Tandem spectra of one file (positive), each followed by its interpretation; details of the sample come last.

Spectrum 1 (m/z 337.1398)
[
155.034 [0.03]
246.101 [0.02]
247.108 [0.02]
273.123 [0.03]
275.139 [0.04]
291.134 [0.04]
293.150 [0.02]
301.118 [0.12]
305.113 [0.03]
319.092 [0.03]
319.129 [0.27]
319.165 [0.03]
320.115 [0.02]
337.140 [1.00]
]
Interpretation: C16H21N2O6+; most likely C16H20N2O6 as [M+H]+. No structure assigned. tR 144 s.
Peak assignments: 337.140: C16H21N2O6+ precursor | 319.129: C16H19N2O5+ (H2O lost) | 305.113: C15H17N2O5+ (CH4O lost) | 301.118: C16H17N2O4+ (2 H2O lost) | 293.150: C15H21N2O4+ (CO2 lost) | 291.134: C15H19N2O4+ (CH2O2 lost) | 275.139: C15H19N2O3+ (CH2O3 lost) | 273.123: C15H17N2O3+ (CH2O2 + H2O lost) | 247.108: C13H15N2O3+ (C3H6O3 lost) | 155.034: C7H7O4+

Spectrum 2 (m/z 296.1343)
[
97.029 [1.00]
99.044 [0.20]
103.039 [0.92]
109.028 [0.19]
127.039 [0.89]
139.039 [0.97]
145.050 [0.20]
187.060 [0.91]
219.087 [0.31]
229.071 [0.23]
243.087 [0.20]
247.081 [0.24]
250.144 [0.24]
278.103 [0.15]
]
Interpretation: C11H22NO8+; most likely C11H18O8 as [M+NH4]+. No structure assigned. tR 146 s.
Peak assignments: 247.081: C10H15O7+ (CH7NO lost) | 243.087: C11H15O6+ (2 H2O + NH3 lost) | 229.071: C10H13O6+ (CH9NO2 lost) | 219.087: C9H15O6+ (C2H7NO2 lost) | 187.060: C8H11O5+ | 145.050: C6H9O4+ | 139.039: C7H7O3+ | 127.039: C6H7O3+ | 109.028: C6H5O2+ | 103.039: C4H7O3+ | 99.044: C5H7O2+ | 97.029: C5H5O2+

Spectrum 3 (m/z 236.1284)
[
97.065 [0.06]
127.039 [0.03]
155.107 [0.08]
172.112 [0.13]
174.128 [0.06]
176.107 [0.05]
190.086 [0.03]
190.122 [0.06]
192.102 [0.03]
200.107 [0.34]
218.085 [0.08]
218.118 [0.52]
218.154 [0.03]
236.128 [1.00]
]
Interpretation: C13H18NO3+; most likely C13H17NO3 as [M+H]+. No structure assigned. tR 148 s.
Peak assignments: 236.128: C13H18NO3+ precursor | 218.118: C13H16NO2+ (H2O lost) | 200.107: C13H14NO+ (2 H2O lost) | 192.102: C11H14NO2+ (C2H4O lost) | 190.122: C12H16NO+ (CH2O2 lost) | 190.086: C11H12NO2+ (C2H6O lost) | 176.107: C11H14NO+ (C2H4O2 lost) | 174.128: C12H16N+ (CH2O3 lost) | 172.112: C12H14N+ (CH2O2 + H2O lost) | 155.107: C9H15O2+ (C4H3NO lost) | 127.039: C6H7O3+ | 97.065: C6H9O+
Candidates for C13H17NO3 [M+H]+, with the chance of each: Virosine B, O=C1C=C2CC3C(O)CC2(O1)C1CCCCN31, p=0.08 | O=C1C=C2CC(O)C3CC2(O1)C1CCCCN31, p=0.04 | other, p=0.88

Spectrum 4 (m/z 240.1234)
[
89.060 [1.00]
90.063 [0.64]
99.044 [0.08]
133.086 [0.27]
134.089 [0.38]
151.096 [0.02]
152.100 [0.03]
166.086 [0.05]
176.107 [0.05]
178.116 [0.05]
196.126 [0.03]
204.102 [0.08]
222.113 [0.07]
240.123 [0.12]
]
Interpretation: The ion is C12H18NO4+. tR 149 s.
Peak assignments: 240.123: C12H18NO4+ precursor | 222.113: C12H16NO3+ (H2O lost) | 204.102: C12H14NO2+ (2 H2O lost) | 176.107: C11H14NO+ (CH2O2 + H2O lost) | 166.086: C9H12NO2+ (C3H6O2 lost) | 133.086: C6H13O3+ | 99.044: C5H7O2+ | 89.060: C4H9O2+

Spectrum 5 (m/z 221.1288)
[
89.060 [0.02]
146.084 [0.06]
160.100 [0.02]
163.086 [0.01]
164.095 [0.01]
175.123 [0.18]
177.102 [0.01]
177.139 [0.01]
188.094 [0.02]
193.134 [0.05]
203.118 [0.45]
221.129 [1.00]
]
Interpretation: C12H17N2O2+; most likely C12H16N2O2 as [M+H]+. No structure assigned. tR 149 s.
Peak assignments: 221.129: C12H17N2O2+ precursor | 203.118: C12H15N2O+ (H2O lost) | 193.134: C11H17N2O+ (CO lost) | 175.123: C11H15N2+ (CH2O2 lost) | 146.084: C9H10N2+•

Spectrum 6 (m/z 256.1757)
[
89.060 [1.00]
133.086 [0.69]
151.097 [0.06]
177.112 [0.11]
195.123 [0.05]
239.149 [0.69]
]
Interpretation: [M+NH4]+ of C10H22O6: pentaethylene glycol, OCCOCCOCCOCCOCCO. tR 150 s.
Peak assignments: 239.149: C10H23O6+ (NH3 lost) | 195.123: C8H19O5+ (piece *OCCOCCOCCOCCO) | 177.112: C8H17O4+ (piece *CCOCCOCCOCCO) | 151.097: C6H15O4+ (piece *OCCOCCOCCO) | 133.086: C6H13O3+ (piece *CCOCCOCCO) | 89.060: C4H9O2+ (piece *CCOCCO)
Candidates for C10H22O6 [M+NH4]+, with the chance of each: pentaethylene glycol, OCCOCCOCCOCCOCCO, p=0.91 | other, p=0.09

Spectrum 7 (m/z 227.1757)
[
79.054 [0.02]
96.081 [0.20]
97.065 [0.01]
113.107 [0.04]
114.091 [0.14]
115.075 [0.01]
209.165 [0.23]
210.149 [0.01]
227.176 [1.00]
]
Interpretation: The ion is C12H23N2O2+. tR 150 s.
Peak assignments: 227.176: C12H23N2O2+ precursor | 209.165: C12H21N2O+ (H2O lost) | 115.075: C6H11O2+ | 114.091: C6H12NO+ | 113.107: C6H13N2+ | 97.065: C6H9O+ | 96.081: C6H10N+ | 79.054: C6H7+

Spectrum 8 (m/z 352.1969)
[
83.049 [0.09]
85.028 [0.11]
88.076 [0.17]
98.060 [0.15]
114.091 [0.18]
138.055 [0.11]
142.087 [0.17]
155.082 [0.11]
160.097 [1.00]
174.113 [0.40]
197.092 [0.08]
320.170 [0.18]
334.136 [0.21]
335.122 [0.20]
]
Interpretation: C15H30NO8+; most likely C15H29NO8 as [M+H]+. No structure assigned. Likely class: Organooxygen compounds. tR 151 s.
Peak assignments: 320.170: C14H26NO7+ (CH4O lost) | 174.113: C8H16NO3+ | 160.097: C7H14NO3+ | 142.087: C7H12NO2+ | 138.055: C7H8NO2+ | 114.091: C6H12NO+ | 98.060: C5H8NO+ | 88.076: C4H10NO+ | 85.028: C4H5O2+ | 83.049: C5H7O+

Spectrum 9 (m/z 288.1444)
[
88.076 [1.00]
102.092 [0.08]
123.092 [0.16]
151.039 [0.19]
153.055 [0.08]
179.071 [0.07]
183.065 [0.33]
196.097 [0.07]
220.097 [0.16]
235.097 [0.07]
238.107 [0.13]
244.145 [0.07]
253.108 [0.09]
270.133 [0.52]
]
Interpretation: The ion is C13H22NO6+. tR 151 s.
Peak assignments: 270.133: C13H20NO5+ (H2O lost) | 253.108: C13H17O5+ (H2O + NH3 lost) | 238.107: C12H16NO4+ (CH6O2 lost) | 235.097: C13H15O4+ (2 H2O + NH3 lost) | 220.097: C12H14NO3+ (CH8O3 lost) | 196.097: C10H14NO3+ (C3H8O3 lost) | 183.065: C9H11O4+ | 179.071: C10H11O3+ | 153.055: C8H9O3+ | 151.039: C8H7O3+ | 102.092: C5H12NO+ | 88.076: C4H10NO+

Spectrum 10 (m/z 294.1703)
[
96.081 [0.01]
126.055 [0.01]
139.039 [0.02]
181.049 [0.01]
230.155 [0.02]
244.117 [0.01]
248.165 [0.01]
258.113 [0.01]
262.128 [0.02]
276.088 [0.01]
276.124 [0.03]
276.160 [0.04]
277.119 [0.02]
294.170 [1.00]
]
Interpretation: The ion is C16H24NO4+. tR 152 s.
Peak assignments: 294.170: C16H24NO4+ precursor | 276.160: C16H22NO3+ (H2O lost) | 248.165: C15H22NO2+ (CH2O2 lost) | 230.155: C15H20NO+ (CH2O2 + H2O lost) | 181.049: C9H9O4+ | 139.039: C7H7O3+ | 126.055: C6H8NO2+ | 96.081: C6H10N+

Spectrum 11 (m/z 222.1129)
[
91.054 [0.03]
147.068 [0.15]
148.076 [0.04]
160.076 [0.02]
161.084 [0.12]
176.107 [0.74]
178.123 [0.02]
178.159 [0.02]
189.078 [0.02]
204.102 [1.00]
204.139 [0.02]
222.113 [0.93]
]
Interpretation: The ion is C12H16NO3+. tR 153 s.
Peak assignments: 222.113: C12H16NO3+ precursor | 204.102: C12H14NO2+ (H2O lost) | 176.107: C11H14NO+ (CH2O2 lost) | 161.084: C10H11NO+• | 147.068: C9H9NO+•

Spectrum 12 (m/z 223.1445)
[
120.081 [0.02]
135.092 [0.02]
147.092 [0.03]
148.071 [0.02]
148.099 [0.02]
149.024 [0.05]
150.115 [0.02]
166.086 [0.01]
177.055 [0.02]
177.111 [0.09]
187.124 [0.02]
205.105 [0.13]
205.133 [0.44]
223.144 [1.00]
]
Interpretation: The ion is C12H19N2O2+. tR 156 s.
Peak assignments: 223.144: C12H19N2O2+ precursor | 205.133: C12H17N2O+ (H2O lost) | 147.092: C9H11N2+ (C3H8O2 lost) | 135.092: C8H11N2+ (C4H8O2 lost) | 120.081: C8H10N+

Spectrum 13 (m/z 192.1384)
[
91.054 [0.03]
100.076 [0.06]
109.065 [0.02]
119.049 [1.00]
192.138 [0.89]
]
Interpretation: The ion is C12H18NO+. tR 159 s.
Peak assignments: 192.138: C12H18NO+ precursor | 119.049: C8H7O+ (C4H11N lost) | 100.076: C5H10NO+ (C7H8 lost)

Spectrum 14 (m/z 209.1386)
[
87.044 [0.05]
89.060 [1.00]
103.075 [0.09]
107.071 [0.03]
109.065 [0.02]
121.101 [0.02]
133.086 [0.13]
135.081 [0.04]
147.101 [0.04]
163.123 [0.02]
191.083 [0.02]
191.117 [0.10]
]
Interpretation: C9H21O5+; most likely C9H20O5 as [M+H]+. No structure assigned. tR 159 s.
Peak assignments: 133.086: C6H13O3+ (C3H8O2 lost) | 103.075: C5H11O2+ | 89.060: C4H9O2+ | 87.044: C4H7O2+

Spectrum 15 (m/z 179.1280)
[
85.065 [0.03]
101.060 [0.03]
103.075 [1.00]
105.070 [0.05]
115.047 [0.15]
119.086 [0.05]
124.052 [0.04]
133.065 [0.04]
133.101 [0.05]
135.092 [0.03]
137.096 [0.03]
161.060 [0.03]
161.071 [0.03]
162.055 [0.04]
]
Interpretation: C8H19O4+; most likely C8H18O4 as [M+H]+. No structure assigned. tR 159 s.
Peak assignments: 103.075: C5H11O2+ (C3H8O2 lost)
Candidates for C8H18O4 [M+H]+, with the chance of each: 2-(2-(2-ethoxyethoxy)ethoxy)ethanol, COCCOCCOCCOC, p=0.13 | 3-[3-(2-hydroxyethoxy)propoxy]propan-1-ol, OCCCOCCCOCCO, p=0.04 | other, p=0.83

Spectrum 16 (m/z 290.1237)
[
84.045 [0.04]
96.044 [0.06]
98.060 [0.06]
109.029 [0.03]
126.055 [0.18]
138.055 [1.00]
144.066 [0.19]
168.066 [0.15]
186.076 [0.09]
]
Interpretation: The ion is C12H20NO7+. tR 160 s.
Peak assignments: 186.076: C8H12NO4+ | 168.066: C8H10NO3+ | 144.066: C6H10NO3+ | 138.055: C7H8NO2+ | 126.055: C6H8NO2+ | 98.060: C5H8NO+ | 96.044: C5H6NO+ | 84.045: C4H6NO+

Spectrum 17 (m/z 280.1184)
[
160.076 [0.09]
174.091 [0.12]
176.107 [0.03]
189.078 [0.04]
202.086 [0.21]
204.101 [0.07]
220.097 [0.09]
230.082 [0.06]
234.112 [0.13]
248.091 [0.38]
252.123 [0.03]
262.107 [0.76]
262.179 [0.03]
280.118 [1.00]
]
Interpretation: The ion is C14H18NO5+. tR 160 s.
Peak assignments: 280.118: C14H18NO5+ precursor | 262.107: C14H16NO4+ (H2O lost) | 248.091: C13H14NO4+ (CH4O lost) | 234.112: C13H16NO3+ (CH2O2 lost) | 230.082: C13H12NO3+ (CH6O2 lost) | 220.097: C12H14NO3+ (C2H4O2 lost) | 204.101: C12H14NO2+ (C2H4O3 lost) | 202.086: C12H12NO2+ (C2H6O3 lost) | 176.107: C11H14NO+ | 174.091: C11H12NO+ | 160.076: C10H10NO+

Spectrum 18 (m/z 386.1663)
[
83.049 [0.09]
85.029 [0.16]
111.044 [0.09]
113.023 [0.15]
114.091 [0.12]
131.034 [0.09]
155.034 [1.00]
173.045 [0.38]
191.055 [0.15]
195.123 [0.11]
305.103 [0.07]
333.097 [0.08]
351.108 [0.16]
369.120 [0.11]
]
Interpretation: C14H28NO11+; most likely C14H24O11 as [M+NH4]+. No structure assigned. Likely class: Organooxygen compounds. tR 160 s.
Peak assignments: 195.123: C8H19O5+ | 191.055: C7H11O6+ | 173.045: C7H9O5+ | 155.034: C7H7O4+ | 131.034: C5H7O4+ | 113.023: C5H5O3+ | 111.044: C6H7O2+ | 85.029: C4H5O2+ | 83.049: C5H7O+

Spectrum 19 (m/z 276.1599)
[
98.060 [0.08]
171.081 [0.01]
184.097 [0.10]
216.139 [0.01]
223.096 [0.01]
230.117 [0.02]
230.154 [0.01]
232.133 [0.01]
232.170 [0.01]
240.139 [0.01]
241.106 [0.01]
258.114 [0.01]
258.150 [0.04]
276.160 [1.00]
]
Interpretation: The ion is C16H22NO3+. tR 162 s.
Peak assignments: 276.160: C16H22NO3+ precursor | 258.150: C16H20NO2+ (H2O lost) | 240.139: C16H18NO+ (2 H2O lost) | 232.170: C15H22NO+ (CO2 lost) | 232.133: C14H18NO2+ (C2H4O lost) | 230.154: C15H20NO+ (CH2O2 lost) | 230.117: C14H16NO2+ (C2H6O lost) | 216.139: C14H18NO+ (C2H4O2 lost) | 184.097: C9H14NO3+ (C7H8 lost) | 171.081: C12H11O+ | 98.060: C5H8NO+

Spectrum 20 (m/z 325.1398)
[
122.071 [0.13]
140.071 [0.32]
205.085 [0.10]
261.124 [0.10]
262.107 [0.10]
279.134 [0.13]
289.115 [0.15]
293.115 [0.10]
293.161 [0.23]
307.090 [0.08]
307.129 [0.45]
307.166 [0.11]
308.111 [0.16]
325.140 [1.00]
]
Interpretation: The ion is C15H21N2O6+. tR 163 s.
Peak assignments: 325.140: C15H21N2O6+ precursor | 307.129: C15H19N2O5+ (H2O lost) | 279.134: C14H19N2O4+ (CH2O2 lost) | 262.107: C14H16NO4+ (CH5NO2 lost) | 261.124: C14H17N2O3+ (CH2O2 + H2O lost) | 205.085: C12H13O3+ | 140.071: C7H10NO2+

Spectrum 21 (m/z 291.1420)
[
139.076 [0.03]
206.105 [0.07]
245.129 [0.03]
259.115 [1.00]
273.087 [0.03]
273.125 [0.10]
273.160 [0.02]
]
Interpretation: Unknown. tR 164 s.

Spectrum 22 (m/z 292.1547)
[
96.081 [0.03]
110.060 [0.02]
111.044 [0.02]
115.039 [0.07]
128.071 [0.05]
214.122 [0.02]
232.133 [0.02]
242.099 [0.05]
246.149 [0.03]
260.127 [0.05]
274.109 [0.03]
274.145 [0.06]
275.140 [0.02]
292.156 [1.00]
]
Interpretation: The ion is C16H22NO4+. tR 166 s.
Peak assignments: 292.156: C16H22NO4+ precursor | 246.149: C15H20NO2+ (CH2O2 lost) | 232.133: C14H18NO2+ (C2H4O2 lost) | 214.122: C14H16NO+ (C2H6O3 lost) | 128.071: C6H10NO2+ | 115.039: C5H7O3+ | 111.044: C6H7O2+ | 110.060: C6H8NO+ | 96.081: C6H10N+

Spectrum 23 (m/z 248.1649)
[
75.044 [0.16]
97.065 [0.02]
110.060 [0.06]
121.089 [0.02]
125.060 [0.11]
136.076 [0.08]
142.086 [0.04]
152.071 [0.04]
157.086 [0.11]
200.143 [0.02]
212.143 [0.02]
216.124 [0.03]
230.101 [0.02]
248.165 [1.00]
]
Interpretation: The ion is C15H22NO2+. tR 167 s.
Peak assignments: 248.165: C15H22NO2+ precursor | 212.143: C15H18N+ (2 H2O lost) | 200.143: C14H18N+ (CH4O2 lost) | 152.071: C8H10NO2+ (C7H12 lost) | 142.086: C7H12NO2+ | 136.076: C8H10NO+ | 125.060: C7H9O2+ | 121.089: C8H11N+• | 110.060: C6H8NO+ | 97.065: C6H9O+ | 75.044: C3H7O2+

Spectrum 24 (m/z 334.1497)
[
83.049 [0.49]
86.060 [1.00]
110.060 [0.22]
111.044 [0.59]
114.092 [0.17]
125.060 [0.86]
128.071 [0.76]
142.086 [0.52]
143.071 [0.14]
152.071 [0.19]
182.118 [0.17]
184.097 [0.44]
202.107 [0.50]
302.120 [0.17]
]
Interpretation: The ion is C14H24NO8+. tR 167 s.
Peak assignments: 202.107: C9H16NO4+ | 184.097: C9H14NO3+ | 182.118: C10H16NO2+ | 152.071: C8H10NO2+ | 143.071: C7H11O3+ | 125.060: C7H9O2+ | 111.044: C6H7O2+ | 83.049: C5H7O+

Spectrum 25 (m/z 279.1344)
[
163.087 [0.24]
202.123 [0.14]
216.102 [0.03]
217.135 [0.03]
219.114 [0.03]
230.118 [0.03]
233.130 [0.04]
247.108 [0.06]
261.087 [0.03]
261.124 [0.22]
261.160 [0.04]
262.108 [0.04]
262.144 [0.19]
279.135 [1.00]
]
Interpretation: The ion is C14H19N2O4+. tR 168 s.
Peak assignments: 279.135: C14H19N2O4+ precursor | 262.108: C14H16NO4+ (NH3 lost) | 261.124: C14H17N2O3+ (H2O lost) | 247.108: C13H15N2O3+ (CH4O lost) | 219.114: C12H15N2O2+ (C2H4O2 lost) | 216.102: C13H14NO2+ (CH5NO2 lost) | 202.123: C13H16NO+ (CH3NO3 lost) | 163.087: C9H11N2O+

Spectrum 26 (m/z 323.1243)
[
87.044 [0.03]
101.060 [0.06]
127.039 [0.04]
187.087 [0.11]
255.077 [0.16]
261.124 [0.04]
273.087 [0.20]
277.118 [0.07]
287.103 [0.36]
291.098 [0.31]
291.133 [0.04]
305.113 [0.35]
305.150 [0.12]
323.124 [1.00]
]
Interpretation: The ion is C15H19N2O6+. tR 168 s.
Peak assignments: 323.124: C15H19N2O6+ precursor | 305.113: C15H17N2O5+ (H2O lost) | 291.098: C14H15N2O5+ (CH4O lost) | 287.103: C15H15N2O4+ (2 H2O lost) | 277.118: C14H17N2O4+ (CH2O2 lost) | 273.087: C14H13N2O4+ (CH6O2 lost) | 261.124: C14H17N2O3+ (CH2O3 lost) | 255.077: C14H11N2O3+ (CH8O3 lost) | 187.087: C11H11N2O+ | 127.039: C6H7O3+ | 101.060: C5H9O2+ | 87.044: C4H7O2+

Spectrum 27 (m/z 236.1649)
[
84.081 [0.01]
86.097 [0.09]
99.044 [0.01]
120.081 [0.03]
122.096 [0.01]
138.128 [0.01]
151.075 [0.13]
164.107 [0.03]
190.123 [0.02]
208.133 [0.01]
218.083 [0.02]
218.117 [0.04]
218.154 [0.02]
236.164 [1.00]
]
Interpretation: The ion is C14H22NO2+. tR 169 s.
Peak assignments: 236.164: C14H22NO2+ precursor | 218.154: C14H20NO+ (H2O lost) | 208.133: C12H18NO2+ (C2H4 lost) | 190.123: C12H16NO+ (C2H6O lost) | 164.107: C10H14NO+ (C4H8O lost) | 151.075: C9H11O2+ (C5H11N lost) | 138.128: C9H16N+ (C5H6O2 lost) | 122.096: C8H12N+ | 120.081: C8H10N+ | 99.044: C5H7O2+ | 86.097: C5H12N+ | 84.081: C5H10N+

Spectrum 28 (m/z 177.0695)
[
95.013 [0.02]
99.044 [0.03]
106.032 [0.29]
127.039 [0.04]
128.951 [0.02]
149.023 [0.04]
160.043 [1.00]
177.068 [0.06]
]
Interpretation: C6H13N2O2S+; most likely C6H12N2O2S as [M+H]+. No structure assigned. tR 169 s.
Peak assignments: 177.068: C6H13N2O2S+ precursor | 160.043: C6H10NO2S+ (NH3 lost) | 106.032: C3H8NOS+ (C3H5NO lost)

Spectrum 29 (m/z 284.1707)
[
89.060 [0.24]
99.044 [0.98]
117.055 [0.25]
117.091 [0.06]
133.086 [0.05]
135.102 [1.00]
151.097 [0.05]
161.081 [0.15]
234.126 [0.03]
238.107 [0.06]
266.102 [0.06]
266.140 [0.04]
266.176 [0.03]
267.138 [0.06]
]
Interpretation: C11H26NO7+; most likely C11H22O7 as [M+NH4]+. No structure assigned. tR 170 s.
Peak assignments: 151.097: C6H15O4+ | 135.102: C6H15O3+ | 133.086: C6H13O3+ | 117.091: C6H13O2+ | 117.055: C5H9O3+ | 99.044: C5H7O2+ | 89.060: C4H9O2+
Candidates for C11H22O7 [M+NH4]+, with the chance of each: O=C(O)CCOCCOCCOCCOCCO (in silico), p=0.09 | CC(O)C(=O)OCCOCCOCCOCCO (in silico), p=0.03 | other, p=0.88

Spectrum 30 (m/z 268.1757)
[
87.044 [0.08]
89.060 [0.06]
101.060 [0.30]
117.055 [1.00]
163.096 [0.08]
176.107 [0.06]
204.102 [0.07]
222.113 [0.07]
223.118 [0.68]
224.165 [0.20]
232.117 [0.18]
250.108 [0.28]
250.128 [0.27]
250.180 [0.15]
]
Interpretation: C11H26NO6+; most likely C11H22O6 as [M+NH4]+. No structure assigned. tR 173 s.
Peak assignments: 223.118: C9H19O6+ (C2H7N lost) | 163.096: C7H15O4+ | 117.055: C5H9O3+ | 101.060: C5H9O2+ | 89.060: C4H9O2+ | 87.044: C4H7O2+

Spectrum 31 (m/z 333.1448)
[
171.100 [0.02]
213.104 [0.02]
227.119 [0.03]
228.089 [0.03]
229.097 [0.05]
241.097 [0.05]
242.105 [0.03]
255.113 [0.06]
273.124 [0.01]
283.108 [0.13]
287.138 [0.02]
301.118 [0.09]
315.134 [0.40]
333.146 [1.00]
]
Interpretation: C17H21N2O5+; most likely C17H20N2O5 as [M+H]+. No structure assigned. tR 174 s.
Peak assignments: 333.146: C17H21N2O5+ precursor | 315.134: C17H19N2O4+ (H2O lost) | 301.118: C16H17N2O4+ (CH4O lost) | 283.108: C16H15N2O3+ (CH6O2 lost) | 255.113: C15H15N2O2+ (C2H6O3 lost) | 241.097: C14H13N2O2+ (C3H8O3 lost) | 229.097: C13H13N2O2+ | 227.119: C14H15N2O+

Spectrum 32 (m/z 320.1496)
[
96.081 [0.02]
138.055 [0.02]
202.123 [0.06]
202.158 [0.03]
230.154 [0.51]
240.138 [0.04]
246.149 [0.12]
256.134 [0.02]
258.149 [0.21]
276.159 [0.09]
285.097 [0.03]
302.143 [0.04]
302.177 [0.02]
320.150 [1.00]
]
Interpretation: C17H22NO5+; most likely C17H21NO5 as [M+H]+. No structure assigned. tR 175 s.
Peak assignments: 320.150: C17H22NO5+ precursor | 276.159: C16H22NO3+ (CO2 lost) | 258.149: C16H20NO2+ (CH2O3 lost) | 246.149: C15H20NO2+ (C2H2O3 lost) | 240.138: C16H18NO+ (CH4O4 lost) | 230.154: C15H20NO+ (C2H2O4 lost) | 202.158: C14H20N+ | 202.123: C13H16NO+ | 96.081: C6H10N+

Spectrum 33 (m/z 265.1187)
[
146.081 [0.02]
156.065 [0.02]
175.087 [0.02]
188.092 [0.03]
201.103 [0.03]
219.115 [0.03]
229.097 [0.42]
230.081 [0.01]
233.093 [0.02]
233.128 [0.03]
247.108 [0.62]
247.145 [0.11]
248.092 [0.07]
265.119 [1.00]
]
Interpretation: The ion is C13H17N2O4+. tR 176 s.
Peak assignments: 265.119: C13H17N2O4+ precursor | 248.092: C13H14NO4+ (NH3 lost) | 247.108: C13H15N2O3+ (H2O lost) | 229.097: C13H13N2O2+ (2 H2O lost) | 201.103: C12H13N2O+ (CH2O2 + H2O lost) | 188.092: C8H14NO4+ (C5H3N lost)

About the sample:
Source given for the study: environmental samples
Instrument: Q Exactive
Preparation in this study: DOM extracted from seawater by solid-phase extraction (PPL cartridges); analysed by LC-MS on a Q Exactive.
Sample: setting: coral reef; material: coral reef seawater dissolved organic matter; method: Q Exactive LC-MS; extract: solid-phase extraction (PPL)
Project: DOM - Curacao Coral Reef
